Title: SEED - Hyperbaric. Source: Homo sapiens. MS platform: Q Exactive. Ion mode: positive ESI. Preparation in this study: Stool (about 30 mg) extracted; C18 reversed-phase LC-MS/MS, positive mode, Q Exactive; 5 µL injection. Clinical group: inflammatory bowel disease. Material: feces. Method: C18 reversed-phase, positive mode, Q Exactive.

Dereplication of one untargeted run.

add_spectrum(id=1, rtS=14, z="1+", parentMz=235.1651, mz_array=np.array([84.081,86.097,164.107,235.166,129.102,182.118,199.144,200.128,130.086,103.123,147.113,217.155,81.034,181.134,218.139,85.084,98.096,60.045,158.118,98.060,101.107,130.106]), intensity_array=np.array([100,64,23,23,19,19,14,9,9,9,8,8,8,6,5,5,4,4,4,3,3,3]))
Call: C10H23N2O4+; most likely C10H22N2O4 as [M+H]+. No structure assigned.
Peak assignments: 81.034 = C5H5O+ | 84.081 = C5H10N+ | 86.097 = C5H12N+ | 98.096 = C6H12N+ | 103.123 = C5H15N2+ | 129.102 = C6H13N2O+ | 130.086 = C6H12NO2+ | 147.113 = C6H15N2O2+ (loss of C4H8O2) | 164.107 = C10H14NO+ (loss of H9NO3) | 181.134 = C10H17N2O+ (loss of 3 H2O) | 182.118 = C10H16NO2+ (loss of 2 H2O + NH3) | 199.144 = C10H19N2O2+ (loss of 2 H2O) | 200.128 = C10H18NO3+ (loss of H2O + NH3) | 217.155 = C10H21N2O3+ (loss of H2O) | 218.139 = C10H20NO4+ (loss of NH3) | 235.166 = C10H23N2O4+ precursor
Ranked candidates for C10H22N2O4 [M+H]+: 1-(5-aminopentylamino)-3,4,5-trihydroxypentan-2-one, NCCCCCNCC(=O)C(O)C(O)CO (0.39) | NCCCCCNCC1OC(O)C(O)C1O (in silico) (0.03) | none of these (0.58)

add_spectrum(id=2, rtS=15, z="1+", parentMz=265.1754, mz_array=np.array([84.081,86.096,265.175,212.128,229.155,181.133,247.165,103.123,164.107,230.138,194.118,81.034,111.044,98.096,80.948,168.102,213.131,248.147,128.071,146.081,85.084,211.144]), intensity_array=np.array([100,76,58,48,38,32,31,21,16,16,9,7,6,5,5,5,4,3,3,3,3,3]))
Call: C11H25N2O5+; most likely C11H24N2O5 as [M+H]+. No structure assigned.
Peak assignments: 81.034 = C5H5O+ | 84.081 = C5H10N+ | 86.096 = C5H12N+ | 98.096 = C6H12N+ | 103.123 = C5H15N2+ | 111.044 = C6H7O2+ | 164.107 = C10H14NO+ | 168.102 = C9H14NO2+ (loss of C2H11NO3) | 181.133 = C10H17N2O+ (loss of CH8O4) | 194.118 = C11H16NO2+ (loss of H9NO3) | 212.128 = C11H18NO3+ (loss of 2 H2O + NH3) | 229.155 = C11H21N2O3+ (loss of 2 H2O) | 230.138 = C11H20NO4+ (loss of H2O + NH3) | 247.165 = C11H23N2O4+ (loss of H2O) | 265.175 = C11H25N2O5+ precursor
Ranked candidates for C11H24N2O5 [M+H]+: NCCCCCNCC(=O)C(O)C(O)C(O)CO (in silico) (0.13) | NCCCCCNC(C=O)C(O)C(O)C(O)CO (in silico) (0.03) | none of these (0.84)

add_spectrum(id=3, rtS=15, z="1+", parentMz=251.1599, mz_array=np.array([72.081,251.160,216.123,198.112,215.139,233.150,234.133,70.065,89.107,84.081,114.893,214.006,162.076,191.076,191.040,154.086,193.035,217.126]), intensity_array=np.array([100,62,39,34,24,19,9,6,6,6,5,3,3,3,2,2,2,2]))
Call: C10H23N2O5+; most likely C10H22N2O5 as [M+H]+. No structure assigned.
Peak assignments: 70.065 = C4H8N+ | 72.081 = C4H10N+ | 84.081 = C5H10N+ | 89.107 = C4H13N2+ | 198.112 = C10H16NO3+ (loss of 2 H2O + NH3) | 215.139 = C10H19N2O3+ (loss of 2 H2O) | 216.123 = C10H18NO4+ (loss of H2O + NH3) | 233.150 = C10H21N2O4+ (loss of H2O) | 234.133 = C10H20NO5+ (loss of NH3) | 251.160 = C10H23N2O5+ precursor
Ranked candidates for C10H22N2O5 [M+H]+: NCCCCNCC(=O)C(O)C(O)C(O)CO (in silico) (0.05) | NCCCCNC1C(O)OC(CO)C(O)C1O (in silico) (0.04) | NCCCCNCC1(O)OC(CO)C(O)C1O (in silico) (0.04) | NCCCCNC(C=O)C(O)C(O)C(O)CO (in silico) (0.03) | none of these (0.84)

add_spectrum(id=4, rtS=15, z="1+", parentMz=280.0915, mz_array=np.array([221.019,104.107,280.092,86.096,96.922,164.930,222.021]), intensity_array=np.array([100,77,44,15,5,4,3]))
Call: C8H20NO6P, seen as [M+Na]+; assigned to Glycero-3-phosphocholine, C[N+](C)(C)CCOP(=O)([O-])OCC(O)CO.
Peak assignments: 86.096 = C5H12N+ | 104.107 = C5H14NO+ choline | 221.019 = C5H11NaO6P+ (loss of C3H9N) | 280.092 = C8H20NNaO6P+ precursor
Ranked candidates for C8H20NO6P [M+Na]+: Glycero-3-phosphocholine, C[N+](C)(C)CCOP(=O)([O-])OCC(O)CO (0.98) | none of these (0.02)

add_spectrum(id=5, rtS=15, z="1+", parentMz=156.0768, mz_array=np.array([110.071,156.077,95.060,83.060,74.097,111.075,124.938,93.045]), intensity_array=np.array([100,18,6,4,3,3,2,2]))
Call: C6H9N3O2, seen as [M+H]+; assigned to histidine, NC(Cc1c[nH]cn1)C(=O)O. Likely class: Carboxylic acids and derivatives.
Peak assignments: 95.060 = C5H7N2+ (loss of CH3NO2) | 110.071 = C5H8N3+ histidine immonium | 156.077 = C6H10N3O2+ precursor
Ranked candidates for C6H9N3O2 [M+H]+: histidine, NC(Cc1c[nH]cn1)C(=O)O (0.91) | none of these (0.09)

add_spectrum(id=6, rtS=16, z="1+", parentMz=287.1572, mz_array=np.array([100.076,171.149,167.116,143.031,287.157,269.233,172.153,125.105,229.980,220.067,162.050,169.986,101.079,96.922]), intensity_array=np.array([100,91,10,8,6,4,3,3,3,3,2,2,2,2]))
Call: C11H24N2NaO5+; most likely C11H24N2O5 as [M+Na]+. No structure assigned. Another ion of the same compound would help confirm this.
Peak assignments: 100.076 = C5H10NO+ | 143.031 = C4H8NaO4+ | 167.116 = C7H16N2NaO+ | 171.149 = C9H19N2O+ | 287.157 = C11H24N2NaO5+ precursor

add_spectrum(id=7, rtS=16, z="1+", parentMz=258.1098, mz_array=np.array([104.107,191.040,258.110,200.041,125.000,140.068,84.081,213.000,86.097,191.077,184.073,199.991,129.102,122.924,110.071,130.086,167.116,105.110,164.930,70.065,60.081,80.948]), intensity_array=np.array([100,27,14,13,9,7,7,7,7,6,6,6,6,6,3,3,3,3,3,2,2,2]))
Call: Ion formula C8H21NO6P+; adduct and structure open. Likely class: Glycerophospholipids.
Peak assignments: 84.081 = C5H10N+ | 86.097 = C5H12N+ | 104.107 = C5H14NO+ | 125.000 = C2H6O4P+ | 184.073 = C5H15NO4P+ (loss of C3H6O2) | 258.110 = C8H21NO6P+ precursor

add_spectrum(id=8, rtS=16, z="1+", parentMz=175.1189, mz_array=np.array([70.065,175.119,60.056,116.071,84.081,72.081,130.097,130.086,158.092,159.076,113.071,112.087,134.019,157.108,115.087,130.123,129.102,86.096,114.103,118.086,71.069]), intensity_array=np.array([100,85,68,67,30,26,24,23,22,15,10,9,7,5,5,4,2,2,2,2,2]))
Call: Neutral formula C6H14N4O2 ([M+H]+); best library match Arginine, SMILES C(CCC(N)C(=O)O)NC(=N)N. Isomers are not excluded.
Peak assignments: 70.065 = C4H8N+ | 72.081 = C4H10N+ | 112.087 = C5H10N3+ (loss of CH5NO2) | 113.071 = C5H9N2O+ (loss of CH6N2O) | 114.103 = C5H12N3+ (loss of CH3NO2) | 115.087 = C5H11N2O+ (loss of CH4N2O) | 116.071 = C5H10NO2+ (loss of CH5N3) | 130.097 = C5H12N3O+ (loss of CH3NO) | 157.108 = C6H13N4O+ (loss of H2O) | 158.092 = C6H12N3O2+ (loss of NH3) | 175.119 = C6H15N4O2+ precursor

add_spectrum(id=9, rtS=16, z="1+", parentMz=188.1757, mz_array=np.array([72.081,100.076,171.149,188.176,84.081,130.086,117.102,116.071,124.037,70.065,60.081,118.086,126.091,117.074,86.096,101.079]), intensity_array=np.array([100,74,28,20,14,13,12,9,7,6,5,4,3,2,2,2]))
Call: Tentative: N1-Acetylspermidine (C9H21N3O, [M+H]+), CC(=O)NCCCNCCCCN, or a close isomer.
Peak assignments: 60.081 = C3H10N+ | 70.065 = C4H8N+ | 72.081 = C4H10N+ | 84.081 = C5H10N+ | 86.096 = C5H12N+ | 100.076 = C5H10NO+ (loss of C4H12N2) | 117.102 = C5H13N2O+ (loss of C4H9N) | 171.149 = C9H19N2O+ (loss of NH3) | 188.176 = C9H22N3O+ precursor

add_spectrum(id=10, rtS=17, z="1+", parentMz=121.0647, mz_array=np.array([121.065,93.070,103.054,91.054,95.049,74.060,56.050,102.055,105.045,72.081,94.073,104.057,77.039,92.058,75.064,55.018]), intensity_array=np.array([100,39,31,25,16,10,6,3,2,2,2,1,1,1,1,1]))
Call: Ion formula C8H9O+; adduct and structure open.
Peak assignments: 91.054 = C7H7+ (loss of CH2O) | 93.070 = C7H9+ (loss of CO) | 95.049 = C6H7O+ (loss of C2H2) | 103.054 = C8H7+ (loss of H2O) | 121.065 = C8H9O+ precursor

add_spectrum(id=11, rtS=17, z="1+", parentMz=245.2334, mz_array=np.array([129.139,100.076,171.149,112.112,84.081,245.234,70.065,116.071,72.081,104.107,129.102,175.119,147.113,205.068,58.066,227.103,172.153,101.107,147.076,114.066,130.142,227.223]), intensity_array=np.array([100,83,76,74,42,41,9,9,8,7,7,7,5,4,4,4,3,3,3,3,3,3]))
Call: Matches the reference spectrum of N1-acetylspermine. Formula C12H28N4O, ion [M+H]+, structure CC(O)=NCCCNCCCCNCCCN. Regioisomers cannot be ruled out by MS2.
Peak assignments: 58.066 = C3H8N+ | 70.065 = C4H8N+ | 72.081 = C4H10N+ | 84.081 = C5H10N+ | 100.076 = C5H10NO+ | 112.112 = C7H14N+ | 129.139 = C7H17N2+ | 171.149 = C9H19N2O+ (loss of C3H10N2) | 227.223 = C12H27N4+ (loss of H2O) | 245.234 = C12H29N4O+ precursor

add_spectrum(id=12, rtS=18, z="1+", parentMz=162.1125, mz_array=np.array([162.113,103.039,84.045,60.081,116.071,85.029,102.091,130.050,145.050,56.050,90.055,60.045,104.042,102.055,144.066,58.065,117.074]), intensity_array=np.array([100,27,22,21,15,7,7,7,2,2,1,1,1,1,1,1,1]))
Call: Ion formula C7H16NO3+; adduct and structure open.
Peak assignments: 56.050 = C3H6N+ | 60.081 = C3H10N+ | 84.045 = C4H6NO+ (loss of C3H10O2) | 85.029 = C4H5O2+ (loss of C3H11NO) | 102.091 = C5H12NO+ (loss of C2H4O2) | 103.039 = C4H7O3+ (loss of C3H9N) | 116.071 = C5H10NO2+ (loss of C2H6O) | 162.113 = C7H16NO3+ precursor

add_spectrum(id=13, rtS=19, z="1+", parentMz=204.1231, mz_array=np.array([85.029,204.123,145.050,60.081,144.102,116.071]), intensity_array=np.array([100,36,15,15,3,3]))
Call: Ion formula C9H18NO4+; adduct and structure open.
Peak assignments: 60.081 = C3H10N+ | 85.029 = C4H5O2+ | 145.050 = C6H9O4+ (loss of C3H9N) | 204.123 = C9H18NO4+ precursor

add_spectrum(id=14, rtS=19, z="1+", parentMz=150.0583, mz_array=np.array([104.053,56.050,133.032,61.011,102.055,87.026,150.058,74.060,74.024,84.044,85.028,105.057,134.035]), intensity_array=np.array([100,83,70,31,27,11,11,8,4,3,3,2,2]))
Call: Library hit: Methionine; C5H11NO2S; [M+H]+; CSCCC(N)C(=O)O. Stereochemistry is not determined.
Peak assignments: 56.050 = C3H6N+ (loss of C2H6O2S) | 61.011 = C2H5S+ (loss of C3H7NO2) | 74.024 = C2H4NO2+ (loss of C3H8S) | 74.060 = C3H8NO+ (loss of C2H4OS) | 84.044 = C4H6NO+ (loss of CH6OS) | 85.028 = C4H5O2+ (loss of CH7NS) | 87.026 = C4H7S+ (loss of CH5NO2) | 102.055 = C4H8NO2+ (loss of CH4S) | 104.053 = C4H10NS+ (loss of CH2O2) | 133.032 = C5H9O2S+ (loss of NH3) | 150.058 = C5H12NO2S+ precursor

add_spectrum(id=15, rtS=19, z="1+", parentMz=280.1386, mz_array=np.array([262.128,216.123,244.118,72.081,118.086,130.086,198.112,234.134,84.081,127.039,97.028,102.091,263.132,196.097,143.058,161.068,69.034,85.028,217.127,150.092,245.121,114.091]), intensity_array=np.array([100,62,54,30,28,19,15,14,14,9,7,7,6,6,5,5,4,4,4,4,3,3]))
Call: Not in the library, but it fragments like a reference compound (CC(C)(C)C(N)C(=O)OCC(=O)C(O)C(O)C(O)CO) offset by -14.0157 = -CH2. So [M+H]+ of C11H21NO7. Probably one CH2 fewer (demethylated form or lower homolog); the site is not known. The formula is firmer than the structure.
Peak assignments: 72.081 = C4H10N+ | 84.081 = C5H10N+ | 85.028 = C4H5O2+ | 97.028 = C5H5O2+ | 102.091 = C5H12NO+ | 114.091 = C6H12NO+ | 118.086 = C5H12NO2+ | 130.086 = C6H12NO2+ | 150.092 = C9H12NO+ | 196.097 = C10H14NO3+ (loss of CH8O4) | 198.112 = C10H16NO3+ (loss of CH6O4) | 216.123 = C10H18NO4+ (loss of CH2O2 + H2O) | 234.134 = C10H20NO5+ (loss of CH2O2) | 244.118 = C11H18NO5+ (loss of 2 H2O) | 262.128 = C11H20NO6+ (loss of H2O)

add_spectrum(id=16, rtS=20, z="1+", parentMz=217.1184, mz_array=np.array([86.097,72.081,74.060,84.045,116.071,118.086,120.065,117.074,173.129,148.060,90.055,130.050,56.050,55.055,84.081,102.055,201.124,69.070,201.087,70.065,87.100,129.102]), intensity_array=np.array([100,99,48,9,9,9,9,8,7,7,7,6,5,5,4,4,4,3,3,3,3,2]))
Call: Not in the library, but it fragments like Thr-Ile (CCC(C)C(NC(=O)C(N)C(C)O)C(=O)O) offset by -16.0313 = -CH4. Likely C9H16N2O4, observed as [M+H]+. The formula is firmer than the structure.
Peak assignments: 55.055 = C4H7+ | 56.050 = C3H6N+ | 69.070 = C5H9+ | 70.065 = C4H8N+ | 72.081 = C4H10N+ | 74.060 = C3H8NO+ | 84.045 = C4H6NO+ | 84.081 = C5H10N+ | 86.097 = C5H12N+ | 90.055 = C3H8NO2+ | 102.055 = C4H8NO2+ | 116.071 = C5H10NO2+ | 120.065 = C4H10NO3+ (loss of C5H7NO) | 129.102 = C6H13N2O+ (loss of C3H4O3)

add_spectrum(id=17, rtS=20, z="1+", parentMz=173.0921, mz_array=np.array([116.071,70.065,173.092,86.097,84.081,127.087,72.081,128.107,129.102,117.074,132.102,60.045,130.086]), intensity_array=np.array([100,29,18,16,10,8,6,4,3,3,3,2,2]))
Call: Ion formula C7H13N2O3+; adduct and structure open.
Peak assignments: 70.065 = C4H8N+ | 72.081 = C4H10N+ | 84.081 = C5H10N+ (loss of C2H3NO3) | 86.097 = C5H12N+ (loss of C2HNO3) | 116.071 = C5H10NO2+ (loss of C2H3NO) | 127.087 = C6H11N2O+ (loss of CH2O2) | 173.092 = C7H13N2O3+ precursor

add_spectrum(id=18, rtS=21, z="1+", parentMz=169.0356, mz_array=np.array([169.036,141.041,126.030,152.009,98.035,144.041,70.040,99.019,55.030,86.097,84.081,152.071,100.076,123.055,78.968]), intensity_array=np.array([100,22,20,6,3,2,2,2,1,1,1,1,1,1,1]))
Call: Neutral formula C5H4N4O3 ([M+H]+); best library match Uric acid, SMILES O=c1[nH]c(=O)c2[nH]c(=O)[nH]c2[nH]1.
Peak assignments: 98.035 = C3H4N3O+ (loss of C2HNO2) | 99.019 = C3H3N2O2+ (loss of C2H2N2O) | 126.030 = C4H4N3O2+ (loss of HNCO) | 141.041 = C4H5N4O2+ (loss of CO) | 169.036 = C5H5N4O3+ precursor

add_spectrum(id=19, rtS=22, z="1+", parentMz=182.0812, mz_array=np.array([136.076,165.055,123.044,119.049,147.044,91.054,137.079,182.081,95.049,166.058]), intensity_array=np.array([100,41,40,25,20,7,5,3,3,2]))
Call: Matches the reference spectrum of Tyrosine. Formula C9H11NO3, ion [M+H]+, structure NC(Cc1ccc(O)cc1)C(=O)O.
Peak assignments: 91.054 = C7H7+ (loss of C2H5NO3) | 95.049 = C6H7O+ (loss of C3H5NO2) | 119.049 = C8H7O+ (loss of CH5NO2) | 123.044 = C7H7O2+ (loss of C2H5NO) | 136.076 = C8H10NO+ (loss of CH2O2) | 147.044 = C9H7O2+ (loss of H2O + NH3) | 165.055 = C9H9O3+ (loss of NH3) | 182.081 = C9H12NO3+ precursor

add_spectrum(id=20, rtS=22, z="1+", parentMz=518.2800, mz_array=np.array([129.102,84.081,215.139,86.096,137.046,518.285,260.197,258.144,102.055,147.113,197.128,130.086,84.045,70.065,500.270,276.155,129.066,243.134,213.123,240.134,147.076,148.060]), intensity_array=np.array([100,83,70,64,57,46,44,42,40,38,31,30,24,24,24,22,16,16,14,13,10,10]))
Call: C22H40N5O9+; most likely C22H39N5O9 as [M+H]+. No structure assigned.
Peak assignments: 70.065 = C4H8N+ | 84.045 = C4H6NO+ | 84.081 = C5H10N+ | 86.096 = C5H12N+ | 102.055 = C4H8NO2+ | 129.066 = C5H9N2O2+ | 129.102 = C6H13N2O+ | 130.086 = C6H12NO2+ | 137.046 = C5H5N4O+ | 147.076 = C5H11N2O3+ | 147.113 = C6H15N2O2+ | 148.060 = C5H10NO4+ | 197.128 = C10H17N2O2+ | 213.123 = C10H17N2O3+ | 215.139 = C10H19N2O3+ | 240.134 = C11H18N3O3+ | 243.134 = C11H19N2O4+ | 258.144 = C11H20N3O4+ | 260.197 = C12H26N3O3+ | 276.155 = C11H22N3O5+ | 500.270 = C22H38N5O8+ (loss of H2O) | 518.285 = C22H40N5O9+ precursor
